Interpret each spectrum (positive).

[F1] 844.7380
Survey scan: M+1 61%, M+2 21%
(67.0546 61.9) [C5H7+]
(69.0702 43.6) [C5H9+]
(81.0702 100.0) [C6H9+]
(83.0859 49.4) [C6H11+]
(95.0859 94.9) [C7H11+]
(97.1017 42.8) [C7H13+]
(109.1016 58.8) [C8H13+]
(121.1017 69.4) [C9H13+]
(123.1172 49.4) [C9H15+]
(135.1174 47.7) [C10H15+]
(547.4738 77.3) [C35H63O4+]
(549.4894 96.4) [C35H65O4+]
(571.4744 75.2) [C37H63O4+]
(573.4883 48.5) [C37H65O4+]
ID: [M+NH4]+ of TG 50:4, C53H94O6 (rule-based lipid annotation). Only the total of carbons and double bonds is known. Retention 20.0 min. CE 27.5.

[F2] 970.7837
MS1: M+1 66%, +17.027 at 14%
(79.0545 54.7) [C6H7+]
(81.0702 95.9) [C6H9+]
(91.0546 77.8) [C7H7+]
(93.0702 66.6) [C7H9+]
(95.0858 100.0) [C7H11+]
(105.0704 60.4) [C8H9+]
(109.1016 52.3) [C8H13+]
(119.0861 74.0) [C9H11+]
(121.1017 57.3) [C9H13+]
(131.0860 55.9) [C10H11+]
(133.1016 60.5) [C10H13+]
(339.2897 64.8) [C21H39O3+]
(625.5219 47.3) [C41H69O4+]
(902.7289 60.2) [C58H96NO6+]
ID: The ion is C63H104NO6+. Class: Glycerolipids. (p = 1.00). Retention 20.0 min. CE 27.5.

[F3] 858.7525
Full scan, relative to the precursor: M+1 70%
(67.0546 35.7) [C5H7+]
(69.0701 28.6) [C5H9+]
(81.0701 62.9) [C6H9+]
(83.0859 31.1) [C6H11+]
(95.0859 67.8) [C7H11+]
(97.1016 21.7) [C7H13+]
(109.1016 42.5) [C8H13+]
(121.1017 30.9) [C9H13+]
(123.1173 30.1) [C9H15+]
(263.2378 24.5) [C18H31O+]
(561.4894 100.0) [C36H65O4+]
(573.4904 50.6) [C37H65O4+]
(587.5047 44.7) [C38H67O4+]
(599.5060 26.1) [C39H67O4+]
ID: [M+NH4]+ of TG 51:4, C54H96O6 (rule-based lipid annotation). Sum composition; the individual chains are not resolved. Retention 20.0 min. CE 27.5.

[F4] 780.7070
(57.0705 53.2) [C4H9+]
(71.0860 51.1) [C5H11+]
(81.0703 46.7) [C6H9+]
(83.0859 34.6) [C6H11+]
(91.9507 100.0)
(95.0859 55.5) [C7H11+]
(109.1015 32.6) [C8H13+]
(121.1015 35.3) [C9H13+]
(123.1173 26.6) [C9H15+]
(481.4280 23.1) [C30H57O4+]
(507.4415 39.8) [C32H59O4+]
(509.4583 54.1) [C32H61O4+]
(521.4560 41.0) [C33H61O4+]
(535.4697 43.7) [C34H63O4+]
ID: [M+NH4]+ of TG 45:1, C48H90O6 (rule-based lipid annotation). Sum composition; the individual chains are not resolved. Retention 20.0 min. CE 27.5.

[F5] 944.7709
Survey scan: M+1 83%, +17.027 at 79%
(67.0545 54.0) [C5H7+]
(79.0545 31.0) [C6H7+]
(81.0702 75.1) [C6H9+]
(91.0544 52.3) [C7H7+]
(91.9515 56.1)
(93.0703 43.7) [C7H9+]
(95.0858 75.8) [C7H11+]
(105.0703 35.0) [C8H9+]
(109.1016 33.6) [C8H13+]
(119.0861 37.1) [C9H11+]
(121.1016 35.4) [C9H13+]
(133.1017 30.2) [C10H13+]
(135.1174 27.7) [C10H15+]
(876.7166 100.0) [C56H94NO6+]
ID: The ion is C61H102NO6+. Class: Glycerolipids. (p = 1.00). Retention 20.0 min. CE 27.5.

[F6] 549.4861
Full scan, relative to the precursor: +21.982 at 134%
(57.0704 100.0) [C4H9+]
(67.0547 47.6) [C5H7+]
(69.0703 66.2) [C5H9+]
(71.0858 83.2) [C5H11+]
(81.0702 78.6) [C6H9+]
(83.0857 75.7) [C6H11+]
(85.1015 44.9) [C6H13+]
(91.9479 57.8)
(91.9541 96.4)
(95.0859 78.7) [C7H11+]
(109.1016 73.3) [C8H13+]
(121.1016 68.0) [C9H13+]
(135.1173 44.6) [C10H15+]
(549.4890 73.6) [precursor]
ID: Ion C35H65O4+, likely [M+H-H2O]+ of C35H66O5; structure open. Class: Glycerolipids. (p = 0.94). Retention 20.0 min. CE 27.5.

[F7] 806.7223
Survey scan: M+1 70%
(81.0702 43.7) [C6H9+]
(85.1015 38.6) [C6H13+]
(91.9500 62.9)
(95.0859 60.9) [C7H11+]
(97.1014 48.2) [C7H13+]
(109.1016 41.4) [C8H13+]
(121.1019 47.5) [C9H13+]
(123.1173 35.7) [C9H15+]
(184.0743 100.0)
(509.4575 52.3) [C32H61O4+]
(535.4730 87.1) [C34H63O4+]
(547.4697 32.1) [C35H63O4+]
(549.4877 34.5) [C35H65O4+]
(561.4870 31.4) [C36H65O4+]
ID: triacylglycerol; TG 47:2; C50H92O6; [M+NH4]+. Retention 20.1 min. CE 27.5.

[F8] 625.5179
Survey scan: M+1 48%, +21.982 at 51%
(67.0546 70.7) [C5H7+]
(69.0702 56.6) [C5H9+]
(79.0545 37.1) [C6H7+]
(81.0701 100.0) [C6H9+]
(83.0857 42.1) [C6H11+]
(91.0544 34.4) [C7H7+]
(93.0703 58.0) [C7H9+]
(95.0858 95.7) [C7H11+]
(107.0858 36.0) [C8H11+]
(109.1015 47.9) [C8H13+]
(121.1017 54.7) [C9H13+]
(135.1175 44.7) [C10H15+]
(339.2904 64.4) [C21H39O3+]
(625.5173 33.5) [precursor]
ID: The ion is C41H69O4+. Class: Glycerolipids. (p = 0.99). Retention 20.1 min. CE 27.5.

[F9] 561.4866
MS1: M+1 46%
(57.0704 58.3) [C4H9+]
(67.0546 49.3) [C5H7+]
(69.0701 34.1) [C5H9+]
(71.0858 58.5) [C5H11+]
(81.0701 87.5) [C6H9+]
(83.0859 45.8) [C6H11+]
(85.1014 52.2) [C6H13+]
(91.9533 31.9)
(93.0703 24.1) [C7H9+]
(95.0858 100.0) [C7H11+]
(97.1017 22.0) [C7H13+]
(109.1014 50.9) [C8H13+]
(123.1171 33.9) [C9H15+]
(561.4895 60.1) [precursor]
ID: The ion is C36H65O4+. (p = 1.00). Retention 20.1 min. CE 27.5.
Candidates for C36H66O5 [M+H-H2O]+, with the chance of each: CCCCCCC(O)CC=CCCCCCCCC(=O)OC(=O)CCCCCCCC=CCC(O)CCCCCC 0.04; CCCCCC=CCC(CCCCCCCCC(=O)O)OC(CC=CCCCCC)CCCCCCCCC(=O)O 0.04; CCCCCCC(CC=CCCCCCCCC(=O)O)OC(CC=CCCCCCCCC(=O)O)CCCCCC 0.04; CCCCCCC(O)CC=CCCCCCCCC(=O)OC(CC=CCCCCCCCC(=O)O)CCCCCC 0.03; something else 0.85

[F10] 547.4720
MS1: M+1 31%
(67.0546 58.2) [C5H7+]
(69.0702 67.1) [C5H9+]
(81.0702 92.0) [C6H9+]
(83.0858 100.0) [C6H11+]
(91.9519 77.8)
(95.0858 84.2) [C7H11+]
(97.1016 63.1) [C7H13+]
(109.1018 40.6) [C8H13+]
(111.1175 28.5) [C8H15+]
(121.1015 81.4) [C9H13+]
(135.1175 61.1) [C10H15+]
(149.1337 31.5) [C11H17+]
(237.2218 38.7) [C16H29O+]
(547.4733 77.8) [precursor]
ID: The ion is C35H63O4+. Class: Glycerolipids. (p = 0.99). Retention 20.2 min. CE 27.5.

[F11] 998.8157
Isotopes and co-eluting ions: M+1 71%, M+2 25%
(79.0545 55.2) [C6H7+]
(81.0701 100.0) [C6H9+]
(91.0545 81.4) [C7H7+]
(93.0702 64.9) [C7H9+]
(95.0858 90.3) [C7H11+]
(105.0703 57.5) [C8H9+]
(107.0859 42.2) [C8H11+]
(109.1016 50.8) [C8H13+]
(119.0861 56.9) [C9H11+]
(121.1016 69.4) [C9H13+]
(131.0858 56.4) [C10H11+]
(133.1017 57.3) [C10H13+]
(135.1172 50.1) [C10H15+]
(653.5527 55.7) [C43H73O4+]
ID: Ion formula probably C65H108NO6+. Retention 20.2 min. CE 27.5.

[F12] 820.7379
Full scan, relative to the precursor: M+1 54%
(69.0702 20.0) [C5H9+]
(71.0858 17.4) [C5H11+]
(81.0702 28.0) [C6H9+]
(83.0858 28.3) [C6H11+]
(95.0859 36.0) [C7H11+]
(97.1016 24.1) [C7H13+]
(109.1016 23.9) [C8H13+]
(121.1014 21.6) [C9H13+]
(135.1172 18.1) [C10H15+]
(237.2220 18.1) [C16H29O+]
(521.4582 41.9) [C33H61O4+]
(547.4737 44.8) [C35H63O4+]
(549.4893 100.0) [C35H65O4+]
(575.5048 22.6) [C37H67O4+]
ID: Lipid: TG 48:2 (C51H94O6, [M+NH4]+). Retention 20.2 min. CE 27.5.

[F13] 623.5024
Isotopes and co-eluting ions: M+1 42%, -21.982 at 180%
(67.0546 79.7) [C5H7+]
(69.0702 33.9) [C5H9+]
(79.0545 37.3) [C6H7+]
(81.0701 100.0) [C6H9+]
(91.0546 37.2) [C7H7+]
(91.9522 31.6)
(93.0703 40.5) [C7H9+]
(95.0859 95.1) [C7H11+]
(105.0703 41.5) [C8H9+]
(109.1015 37.8) [C8H13+]
(119.0859 42.1) [C9H11+]
(121.1015 37.9) [C9H13+]
(133.1015 34.6) [C10H13+]
(337.2745 54.6) [C21H37O3+]
ID: The ion is C41H67O4+. Class: Glycerolipids. (p = 0.97). Retention 20.2 min. CE 27.5.

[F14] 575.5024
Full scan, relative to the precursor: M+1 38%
(57.0704 47.2) [C4H9+]
(67.0546 55.2) [C5H7+]
(69.0702 49.4) [C5H9+]
(71.0858 39.2) [C5H11+]
(81.0702 100.0) [C6H9+]
(83.0858 52.1) [C6H11+]
(85.1014 24.1) [C6H13+]
(95.0858 99.7) [C7H11+]
(97.1016 41.8) [C7H13+]
(109.1015 49.1) [C8H13+]
(121.1016 41.7) [C9H13+]
(123.1172 35.7) [C9H15+]
(135.1173 32.6) [C10H15+]
(575.5045 68.4) [precursor]
ID: The ion is C37H67O4+. Class: Glycerolipids. (p = 1.00) May be an in-source fragment of F12. Retention 20.3 min. CE 27.5.

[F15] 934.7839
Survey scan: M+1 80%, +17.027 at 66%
(67.0546 51.8) [C5H7+]
(69.0702 26.0) [C5H9+]
(81.0702 70.0) [C6H9+]
(83.0858 35.0) [C6H11+]
(91.0545 21.2) [C7H7+]
(93.0704 33.0) [C7H9+]
(95.0858 74.4) [C7H11+]
(97.1015 26.7) [C7H13+]
(107.0857 20.9) [C8H11+]
(109.1017 41.4) [C8H13+]
(121.1016 34.9) [C9H13+]
(123.1172 23.9) [C9H15+]
(135.1171 24.2) [C10H15+]
(589.5213 100.0) [C38H69O4+]
ID: Level 3: TG 57:8 | C60H100O6 | [M+NH4]+. Retention 20.3 min. CE 27.5.

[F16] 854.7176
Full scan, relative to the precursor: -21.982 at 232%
(81.0701 9.2) [C6H9+]
(91.9485 8.6)
(91.9543 8.5)
(95.0857 6.8) [C7H11+]
(109.1021 4.5) [C8H13+]
(251.0418 4.6)
(551.4959 5.1)
(574.4832 6.4)
(577.5111 6.2)
(578.5195 6.6) [C36H68NO4+]
(597.4788 6.0)
(598.4837 5.0) [C36H65NNaO4+]
(599.4866 4.9)
(854.7249 100.0) [precursor]
ID: The ion is C52H97NNaO6+. This ion alone may not settle the call. (p = 0.97). Retention 20.3 min. CE 27.5.

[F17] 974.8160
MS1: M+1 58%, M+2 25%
(69.0702 47.8) [C5H9+]
(79.0544 35.0) [C6H7+]
(81.0701 100.0) [C6H9+]
(83.0858 45.4) [C6H11+]
(91.0545 47.6) [C7H7+]
(93.0701 46.7) [C7H9+]
(95.0858 95.0) [C7H11+]
(107.0859 41.8) [C8H11+]
(109.1016 53.1) [C8H13+]
(119.0859 40.2) [C9H11+]
(121.1016 51.5) [C9H13+]
(133.1015 43.1) [C10H13+]
(135.1175 35.0) [C10H15+]
(601.5207 54.4) [C39H69O4+]
ID: The ion is C63H108NO6+. Class: Glycerolipids. (p = 1.00). Retention 20.4 min. CE 27.5.

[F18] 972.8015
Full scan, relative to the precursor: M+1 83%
(79.0544 60.9) [C6H7+]
(81.0701 85.9) [C6H9+]
(91.0545 82.0) [C7H7+]
(93.0702 61.5) [C7H9+]
(95.0858 100.0) [C7H11+]
(105.0702 67.7) [C8H9+]
(107.0859 51.0) [C8H11+]
(109.1017 47.9) [C8H13+]
(119.0860 74.6) [C9H11+]
(121.1015 54.7) [C9H13+]
(131.0860 56.9) [C10H11+]
(133.1017 62.7) [C10H13+]
(203.1801 60.4) [C15H23+]
(341.3060 52.0) [C21H41O3+]
ID: The ion is C63H106NO6+. Class: Glycerolipids. (p = 1.00). Retention 20.4 min. CE 27.5.

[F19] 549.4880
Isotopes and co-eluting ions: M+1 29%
(57.0704 83.6) [C4H9+]
(67.0546 43.1) [C5H7+]
(69.0702 54.8) [C5H9+]
(71.0859 71.4) [C5H11+]
(81.0702 92.2) [C6H9+]
(83.0858 78.9) [C6H11+]
(85.1014 57.4) [C6H13+]
(95.0859 100.0) [C7H11+]
(97.1016 57.2) [C7H13+]
(109.1016 56.3) [C8H13+]
(121.1016 41.1) [C9H13+]
(123.1174 32.6) [C9H15+]
(135.1171 30.8) [C10H15+]
(549.4896 82.1) [precursor]
ID: The ion is C35H65O4+. Class: Glycerolipids. (p = 1.00). Retention 20.4 min. CE 27.5.

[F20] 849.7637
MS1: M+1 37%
(67.0546 40.1) [C5H7+]
(81.0702 89.0) [C6H9+]
(83.0858 44.9) [C6H11+]
(95.0859 89.9) [C7H11+]
(97.1015 39.2) [C7H13+]
(109.1015 52.4) [C8H13+]
(123.1170 42.0) [C9H15+]
(551.4953 49.1)
(552.5010 55.1) [C34H66NO4+]
(574.4927 37.5)
(575.4965 75.6) [C32H67N2O6+]
(576.5038 100.0) [C36H66NO4+]
(577.5142 36.4) [C32H69N2O6+]
(578.5151 44.1) [C36H68NO4+]
ID: The ion is C52H101N2O6+. This ion alone may not settle the call. (p = 0.93). Retention 20.4 min. CE 27.5.

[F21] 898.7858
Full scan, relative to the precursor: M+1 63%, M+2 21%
(67.0546 51.0) [C5H7+]
(69.0702 30.1) [C5H9+]
(81.0702 93.9) [C6H9+]
(83.0857 30.4) [C6H11+]
(93.0702 27.9) [C7H9+]
(95.0858 84.4) [C7H11+]
(97.1015 27.5) [C7H13+]
(109.1016 49.6) [C8H13+]
(121.1016 37.8) [C9H13+]
(123.1172 31.9) [C9H15+]
(599.5049 34.9) [C39H67O4+]
(600.5089 56.2)
(601.5229 40.6) [C39H69O4+]
(602.5239 100.0)
ID: Level 3: TG 54:5 | C57H100O6 | [M+NH4]+. Retention 20.5 min. CE 27.5.

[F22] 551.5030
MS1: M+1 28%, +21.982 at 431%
(57.0704 100.0) [C4H9+]
(67.0546 18.8) [C5H7+]
(69.0702 27.2) [C5H9+]
(71.0858 91.7) [C5H11+]
(81.0702 57.3) [C6H9+]
(83.0858 57.8) [C6H11+]
(85.1015 75.6) [C6H13+]
(91.9487 20.4)
(95.0858 94.2) [C7H11+]
(97.1016 28.9) [C7H13+]
(109.1016 55.9) [C8H13+]
(123.1172 25.6) [C9H15+]
(239.2384 28.5) [C16H31O+]
(551.5051 81.5) [precursor]
ID: The ion is C35H67O4+. Class: Glycerolipids. (p = 1.00). Retention 20.5 min. CE 27.5.

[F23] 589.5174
(57.0704 38.9) [C4H9+]
(67.0546 59.4) [C5H7+]
(69.0702 66.6) [C5H9+]
(81.0702 100.0) [C6H9+]
(83.0857 74.8) [C6H11+]
(91.9541 43.0)
(93.0705 23.9) [C7H9+]
(95.0858 96.9) [C7H11+]
(97.1014 60.1) [C7H13+]
(109.1017 53.7) [C8H13+]
(121.1018 52.8) [C9H13+]
(123.1176 27.2) [C9H15+]
(135.1173 37.6) [C10H15+]
(589.5196 66.8) [precursor]
ID: The ion is C38H69O4+. Class: Glycerolipids. (p = 0.99). Retention 20.5 min. CE 27.5.

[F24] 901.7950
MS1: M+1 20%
(67.0547 66.8) [C5H7+]
(69.0702 41.8) [C5H9+]
(81.0702 89.6) [C6H9+]
(83.0857 41.2) [C6H11+]
(95.0859 100.0) [C7H11+]
(109.1015 53.7) [C8H13+]
(121.1016 44.6) [C9H13+]
(123.1170 35.9) [C9H15+]
(135.1173 29.8) [C10H15+]
(600.5048 32.0) [C38H66NO4+]
(601.5134 48.8) [C34H69N2O6+]
(602.5209 60.4) [C38H68NO4+]
(603.5282 75.5) [C34H71N2O6+]
(604.5303 73.7) [C38H70NO4+]
ID: The ion is C56H105N2O6+. This ion alone may not settle the call. (p = 0.98). Retention 20.5 min. CE 27.5.

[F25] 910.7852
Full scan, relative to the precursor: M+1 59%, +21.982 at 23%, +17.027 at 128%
(67.0545 43.7) [C5H7+]
(81.0701 77.6) [C6H9+]
(83.0857 45.8) [C6H11+]
(93.0702 32.3) [C7H9+]
(95.0858 100.0) [C7H11+]
(97.1013 35.2) [C7H13+]
(109.1016 57.9) [C8H13+]
(119.0860 31.2) [C9H11+]
(121.1016 35.9) [C9H13+]
(123.1172 31.2) [C9H15+]
(203.1798 36.6) [C15H23+]
(264.2697 32.1) [C18H34N+]
(563.5068 47.4) [C36H67O4+]
(589.5217 65.2) [C38H69O4+]
ID: The ion is C58H104NO6+. Class: Glycerolipids. (p = 1.00). Retention 20.5 min. CE 27.5.

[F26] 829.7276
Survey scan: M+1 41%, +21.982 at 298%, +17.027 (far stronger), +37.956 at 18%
(71.0859 26.0) [C5H11+]
(81.0702 24.2) [C6H9+]
(83.0858 18.0) [C6H11+]
(85.1014 15.8) [C6H13+]
(91.9541 31.7)
(95.0859 34.9) [C7H11+]
(109.1017 27.8) [C8H13+]
(135.1173 20.8) [C10H15+]
(239.2379 20.5) [C16H31O+]
(261.2217 100.0) [C18H29O+]
(313.2747 19.2) [C19H37O3+]
(317.2487 23.3) [C21H33O2+]
(551.5032 37.6) [C35H67O4+]
(573.4914 37.5) [C37H65O4+]
ID: Ion C53H97O6+, likely [M+H]+ of C53H96O6; structure open. Class: Glycerolipids. (p = 0.98). Retention 20.5 min. CE 27.5.

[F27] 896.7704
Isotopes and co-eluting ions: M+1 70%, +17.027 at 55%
(67.0546 26.6) [C5H7+]
(69.0702 18.6) [C5H9+]
(71.0858 48.7) [C5H11+]
(81.0701 47.5) [C6H9+]
(83.0857 36.3) [C6H11+]
(85.1014 37.6) [C6H13+]
(95.0860 62.2) [C7H11+]
(97.1014 20.1) [C7H13+]
(109.1016 40.9) [C8H13+]
(123.1170 23.0) [C9H15+]
(239.2380 25.6) [C16H31O+]
(313.2741 19.5) [C19H37O3+]
(551.5054 100.0) [C35H67O4+]
(623.5049 31.0) [C41H67O4+]
ID: Level 3: TG 54:6 | C57H98O6 | [M+NH4]+. Only the total of carbons and double bonds is known. Retention 20.6 min. CE 27.5.

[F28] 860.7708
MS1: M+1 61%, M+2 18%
(67.0546 39.3) [C5H7+]
(69.0703 30.1) [C5H9+]
(71.0859 29.6) [C5H11+]
(81.0702 60.8) [C6H9+]
(83.0858 43.0) [C6H11+]
(95.0858 82.3) [C7H11+]
(97.1013 28.6) [C7H13+]
(109.1016 43.5) [C8H13+]
(121.1015 26.3) [C9H13+]
(561.4892 64.0) [C36H65O4+]
(563.5054 100.0) [C36H67O4+]
(575.5046 39.7) [C37H67O4+]
(587.5049 41.8) [C38H67O4+]
(601.5219 52.5) [C39H69O4+]
ID: triacylglycerol; TG 51:3; C54H98O6; [M+NH4]+. Sum composition; the individual chains are not resolved. Retention 20.6 min. CE 27.5.

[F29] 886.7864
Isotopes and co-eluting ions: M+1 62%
(67.0546 31.7) [C5H7+]
(69.0702 19.8) [C5H9+]
(81.0702 50.5) [C6H9+]
(83.0858 29.5) [C6H11+]
(95.0859 57.3) [C7H11+]
(97.1015 22.7) [C7H13+]
(109.1016 36.2) [C8H13+]
(121.1016 28.1) [C9H13+]
(123.1173 27.6) [C9H15+]
(135.1174 25.7) [C10H15+]
(587.5052 64.0) [C38H67O4+]
(589.5208 100.0) [C38H69O4+]
(599.5076 21.6) [C39H67O4+]
(601.5208 56.7) [C39H69O4+]
ID: Lipid: TG 53:4 (C56H100O6, [M+NH4]+). Retention 20.6 min. CE 27.5.

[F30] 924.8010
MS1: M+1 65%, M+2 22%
(67.0546 51.6) [C5H7+]
(69.0702 39.4) [C5H9+]
(81.0702 92.6) [C6H9+]
(83.0857 52.2) [C6H11+]
(91.0545 37.3) [C7H7+]
(93.0702 40.8) [C7H9+]
(95.0858 100.0) [C7H11+]
(109.1016 59.2) [C8H13+]
(121.1017 64.7) [C9H13+]
(135.1171 41.1) [C10H15+]
(203.1799 41.4) [C15H23+]
(339.2902 74.0) [C21H39O3+]
(603.5372 88.6) [C39H71O4+]
(625.5242 38.9) [C41H69O4+]
ID: [M+NH4]+ of TG 56:6, C59H102O6 (rule-based lipid annotation). Sum composition; the individual chains are not resolved. Retention 20.6 min. CE 27.5.

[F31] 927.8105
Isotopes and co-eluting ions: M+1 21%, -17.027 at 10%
(67.0546 61.1) [C5H7+]
(69.0702 45.2) [C5H9+]
(81.0702 93.3) [C6H9+]
(83.0858 51.6) [C6H11+]
(93.0701 37.4) [C7H9+]
(95.0858 100.0) [C7H11+]
(96.0891 34.2)
(97.1014 42.2) [C7H13+]
(109.1015 52.0) [C8H13+]
(121.1016 56.9) [C9H13+]
(135.1174 39.4) [C10H15+]
(340.2940 41.8)
(605.5433 57.0) [C34H73N2O6+]
(606.5453 45.6) [C38H72NO4+]
ID: The ion is C58H107N2O6+. This ion alone may not settle the call. (p = 0.92). Retention 20.6 min. CE 27.5.

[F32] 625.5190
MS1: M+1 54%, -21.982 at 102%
(67.0546 59.1) [C5H7+]
(69.0702 49.9) [C5H9+]
(81.0702 83.5) [C6H9+]
(83.0858 49.1) [C6H11+]
(91.0545 39.5) [C7H7+]
(93.0702 53.4) [C7H9+]
(95.0859 100.0) [C7H11+]
(105.0702 37.0) [C8H9+]
(109.1016 61.6) [C8H13+]
(119.0858 44.6) [C9H11+]
(121.1015 51.1) [C9H13+]
(135.1174 36.9) [C10H15+]
(339.2903 95.0) [C21H39O3+]
(625.5223 40.3) [precursor]
ID: The ion is C41H69O4+. Class: Glycerolipids. (p = 0.98) May be an in-source fragment of F30. Retention 20.6 min. CE 27.5.

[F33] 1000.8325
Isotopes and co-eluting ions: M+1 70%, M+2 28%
(79.0545 47.2) [C6H7+]
(81.0702 85.4) [C6H9+]
(83.0857 43.0) [C6H11+]
(91.0546 61.5) [C7H7+]
(91.9504 61.7)
(93.0703 67.6) [C7H9+]
(95.0859 100.0) [C7H11+]
(105.0703 58.2) [C8H9+]
(109.1017 54.7) [C8H13+]
(119.0859 49.2) [C9H11+]
(121.1017 71.9) [C9H13+]
(131.0858 54.0) [C10H11+]
(135.1176 41.1) [C10H15+]
(655.5651 39.3) [C43H75O4+]
ID: Lipid: TG 62:10 (C65H106O6, [M+NH4]+). Sum composition; the individual chains are not resolved. Retention 20.6 min. CE 27.5.

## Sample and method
Species: Mus musculus
Mass spectrometer: Thermo Q Exactive Orbitrap
Sample: medium: control diet; material: blood plasma; treatment: dimethyl fumarate; diet: ctrl; chromatography: Reversed phase; Thermo Acclaim C30 (150 x 2.1mm,3um); sample source: Plasma
Data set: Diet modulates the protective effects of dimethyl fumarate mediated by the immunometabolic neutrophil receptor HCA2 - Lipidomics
